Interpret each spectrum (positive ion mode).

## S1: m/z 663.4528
strong (>30%): 495.2651 [C30H40O4P+] 551.3276 [C34H48O4P+] 607.3898 [C38H56O4P+ (loss of C4H8)]
medium (5-30%): 439.2027 [C26H32O4P+] 663.4553 [C42H64O4P+ (precursor)]
weak (<5%): 57.0705 383.1389 [C22H24O4P+]
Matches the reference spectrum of Tris(2,4-di-tert-butylphenyl)phosphate. Formula C42H63O4P, ion [M+H]+, structure CC(C)(C)c1ccc(OP(=O)(Oc2ccc(C(C)(C)C)cc2C(C)(C)C)Oc2ccc(C(C)(C)C)cc2C(C)(C)C)c(C(C)(C)C)c1. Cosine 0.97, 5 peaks. It comes off at 500 s.

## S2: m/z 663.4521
strong (>30%): 495.2650 [C30H40O4P+] 551.3275 [C34H48O4P+] 607.3904 [C38H56O4P+ (loss of C4H8)]
medium (5-30%): 439.2029 [C26H32O4P+] 663.4509 [C42H64O4P+ (precursor)]
weak (<5%): 57.0704 184.0730 383.1400 [C22H24O4P+] 551.4137
C42H63O4P, seen as [M+H]+. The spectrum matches Tris(2,4-di-tert-butylphenyl)phosphate, CC(C)(C)c1ccc(OP(=O)(Oc2ccc(C(C)(C)C)cc2C(C)(C)C)Oc2ccc(C(C)(C)C)cc2C(C)(C)C)c(C(C)(C)C)c1 (MSI level 2). No standard was run, so an isomer is possible. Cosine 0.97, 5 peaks. It comes off at 505 s.

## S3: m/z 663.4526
strong (>30%): 495.2649 [C30H40O4P+] 551.3273 [C34H48O4P+] 607.3904 [C38H56O4P+ (loss of C4H8)]
medium (5-30%): 439.2021 [C26H32O4P+] 663.4511 [C42H64O4P+ (precursor)]
weak (<5%): 383.1400 [C22H24O4P+]
C42H63O4P, seen as [M+H]+. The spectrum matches Tris(2,4-di-tert-butylphenyl)phosphate, CC(C)(C)c1ccc(OP(=O)(Oc2ccc(C(C)(C)C)cc2C(C)(C)C)Oc2ccc(C(C)(C)C)cc2C(C)(C)C)c(C(C)(C)C)c1 (MSI level 2). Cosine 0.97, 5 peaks. It comes off at 496 s.

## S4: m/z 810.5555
strong (>30%): 71.0861 [C5H11+] 87.0445 [C4H7O2+] 89.0601 [C4H9O2+] 133.0858 [C6H13O3+] 291.2318 [C19H31O2+]
medium (5-30%): 57.0706 [C4H9+] 85.1017 [C6H13+] 117.0910 [C6H13O2+] 121.0649 [C8H9O+] 131.0704 [C6H11O3+] 165.0909 [C10H13O2+] 177.1117 [C8H17O4+] 184.0720 247.2047 [C17H27O+] 335.2583 [C21H35O3+] 550.5153 745.7371
weak (<5%): 59.9273 85.8660 123.0368 175.0971 [C8H15O4+] 221.1366
Ion C41H80NO14+, likely [M+NH4]+ of C41H76O14; structure open. Class: Phenol ethers. It comes off at 504 s.
Ranked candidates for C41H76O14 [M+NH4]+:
  0.46 CCCCCCCCCc1ccc(OCCOCCOCCOCCOCCOCCOCCOCCOCCOCCOCCOCCOCCO)cc1
  0.07 CCCCCCC(C)(C)c1ccc(OCCOCCOCCOCCOCCOCCOCCOCCOCCOCCOCCOCCOCCO)cc1
  0.05 CCC(C)CCC(CC)c1ccc(OCCOCCOCCOCCOCCOCCOCCOCCOCCOCCOCCOCCOCCO)cc1
  0.04 CCCCCC(C)(CC)c1ccc(OCCOCCOCCOCCOCCOCCOCCOCCOCCOCCOCCOCCOCCO)cc1
  0.38 none of these

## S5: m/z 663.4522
strong (>30%): 495.2650 [C30H40O4P+] 551.3275 [C34H48O4P+] 607.3895 [C38H56O4P+ (loss of C4H8)]
medium (5-30%): 439.2016 [C26H32O4P+] 663.4587 [C42H64O4P+ (precursor)]
weak (<5%): 57.0705 383.1397 [C22H24O4P+]
Tris(2,4-di-tert-butylphenyl)phosphate, C42H63O4P, [M+H]+, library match (level 2). SMILES CC(C)(C)c1ccc(OP(=O)(Oc2ccc(C(C)(C)C)cc2C(C)(C)C)Oc2ccc(C(C)(C)C)cc2C(C)(C)C)c(C(C)(C)C)c1. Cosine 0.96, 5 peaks. It comes off at 490 s.

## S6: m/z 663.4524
strong (>30%): 495.2650 [C30H40O4P+] 551.3278 [C34H48O4P+] 607.3900 [C38H56O4P+ (loss of C4H8)]
medium (5-30%): 439.2028 [C26H32O4P+] 663.4534 [C42H64O4P+ (precursor)]
weak (<5%): 57.0705 383.1406 [C22H24O4P+]
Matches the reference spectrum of Tris(2,4-di-tert-butylphenyl)phosphate. Formula C42H63O4P, ion [M+H]+, structure CC(C)(C)c1ccc(OP(=O)(Oc2ccc(C(C)(C)C)cc2C(C)(C)C)Oc2ccc(C(C)(C)C)cc2C(C)(C)C)c(C(C)(C)C)c1. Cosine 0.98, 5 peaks. It comes off at 497 s.

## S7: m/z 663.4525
strong (>30%): 495.2650 [C30H40O4P+] 551.3276 [C34H48O4P+] 607.3900 [C38H56O4P+ (loss of C4H8)]
medium (5-30%): 439.2027 [C26H32O4P+] 663.4498 [C42H64O4P+ (precursor)]
weak (<5%): 57.0704 383.1408 [C22H24O4P+]
Tris(2,4-di-tert-butylphenyl)phosphate, C42H63O4P, [M+H]+, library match (level 2). SMILES CC(C)(C)c1ccc(OP(=O)(Oc2ccc(C(C)(C)C)cc2C(C)(C)C)Oc2ccc(C(C)(C)C)cc2C(C)(C)C)c(C(C)(C)C)c1. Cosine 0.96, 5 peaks. It comes off at 502 s.

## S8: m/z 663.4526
strong (>30%): 495.2650 [C30H40O4P+] 551.3278 [C34H48O4P+] 607.3901 [C38H56O4P+ (loss of C4H8)]
medium (5-30%): 439.2021 [C26H32O4P+] 663.4589 [C42H64O4P+ (precursor)]
weak (<5%): 57.0705 383.1404 [C22H24O4P+]
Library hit: Tris(2,4-di-tert-butylphenyl)phosphate; C42H63O4P; [M+H]+; CC(C)(C)c1ccc(OP(=O)(Oc2ccc(C(C)(C)C)cc2C(C)(C)C)Oc2ccc(C(C)(C)C)cc2C(C)(C)C)c(C(C)(C)C)c1. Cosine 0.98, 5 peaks. It comes off at 498 s.

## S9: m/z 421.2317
strong (>30%): 321.1432 [C12H27NaO6P+] 421.2317 [C18H39NaO7P+ (precursor)]
medium (5-30%): 146.9816 [C2H5NaO4P+] 221.0547 [C6H15NaO5P+]
weak (<5%): 141.0884 203.0439 [C6H13NaO4P+]
Ion C18H39NaO7P+, likely [M+Na]+ of C18H39O7P; structure open. Class: Organic phosphoric acids and derivatives. It comes off at 492 s.
Ranked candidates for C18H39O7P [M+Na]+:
  0.17 Tri(butoxyethyl)phosphate, CCCCOCCOP(=O)(OCCOCCCC)OCCOCCCC
  0.83 none of these

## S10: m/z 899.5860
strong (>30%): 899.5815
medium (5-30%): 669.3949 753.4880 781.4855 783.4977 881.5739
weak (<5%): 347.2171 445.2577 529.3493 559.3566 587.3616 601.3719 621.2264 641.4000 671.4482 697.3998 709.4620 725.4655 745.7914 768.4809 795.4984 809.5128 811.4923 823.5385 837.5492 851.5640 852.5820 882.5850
No confident match or formula. It comes off at 488 s.

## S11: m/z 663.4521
strong (>30%): 495.2652 [C30H40O4P+] 551.3275 [C34H48O4P+] 607.3902 [C38H56O4P+ (loss of C4H8)]
medium (5-30%): 439.2022 [C26H32O4P+] 663.4532 [C42H64O4P+ (precursor)]
weak (<5%): 57.0705 383.1399 [C22H24O4P+]
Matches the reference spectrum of Tris(2,4-di-tert-butylphenyl)phosphate. Formula C42H63O4P, ion [M+H]+, structure CC(C)(C)c1ccc(OP(=O)(Oc2ccc(C(C)(C)C)cc2C(C)(C)C)Oc2ccc(C(C)(C)C)cc2C(C)(C)C)c(C(C)(C)C)c1. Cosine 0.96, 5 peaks. It comes off at 493 s.

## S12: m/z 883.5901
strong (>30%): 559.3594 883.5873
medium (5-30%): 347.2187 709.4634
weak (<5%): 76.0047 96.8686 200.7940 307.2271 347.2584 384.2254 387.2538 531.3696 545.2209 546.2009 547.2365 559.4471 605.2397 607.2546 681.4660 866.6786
Not annotated. It comes off at 495 s.

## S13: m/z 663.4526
strong (>30%): 495.2648 [C30H40O4P+] 551.3273 [C34H48O4P+] 607.3903 [C38H56O4P+ (loss of C4H8)]
medium (5-30%): 439.2024 [C26H32O4P+] 663.4531 [C42H64O4P+ (precursor)]
weak (<5%): 57.0704 383.1385
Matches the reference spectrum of Tris(2,4-di-tert-butylphenyl)phosphate. Formula C42H63O4P, ion [M+H]+, structure CC(C)(C)c1ccc(OP(=O)(Oc2ccc(C(C)(C)C)cc2C(C)(C)C)Oc2ccc(C(C)(C)C)cc2C(C)(C)C)c(C(C)(C)C)c1. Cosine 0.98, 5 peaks. It comes off at 501 s.

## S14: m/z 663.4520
strong (>30%): 495.2649 [C30H40O4P+] 551.3279 [C34H48O4P+] 607.3906 [C38H56O4P+ (loss of C4H8)]
medium (5-30%): 439.2022 [C26H32O4P+] 663.4538 [C42H64O4P+ (precursor)]
weak (<5%): 57.0706 383.1407 [C22H24O4P+]
Tris(2,4-di-tert-butylphenyl)phosphate, C42H63O4P, [M+H]+, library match (level 2). SMILES CC(C)(C)c1ccc(OP(=O)(Oc2ccc(C(C)(C)C)cc2C(C)(C)C)Oc2ccc(C(C)(C)C)cc2C(C)(C)C)c(C(C)(C)C)c1. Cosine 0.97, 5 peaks. It comes off at 495 s.

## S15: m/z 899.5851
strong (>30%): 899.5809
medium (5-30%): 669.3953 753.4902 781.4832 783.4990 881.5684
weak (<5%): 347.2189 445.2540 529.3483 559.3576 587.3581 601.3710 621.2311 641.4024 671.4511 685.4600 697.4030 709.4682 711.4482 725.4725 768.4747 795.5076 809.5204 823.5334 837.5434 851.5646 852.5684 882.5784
No confident match or formula. It comes off at 489 s.

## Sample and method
Species: Hechtia texensis
Instrument: Orbitrap Fusion
Material: stem
Setting: botanical garden, adult live plants
Study: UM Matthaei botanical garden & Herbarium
Keywords: Plant peptides
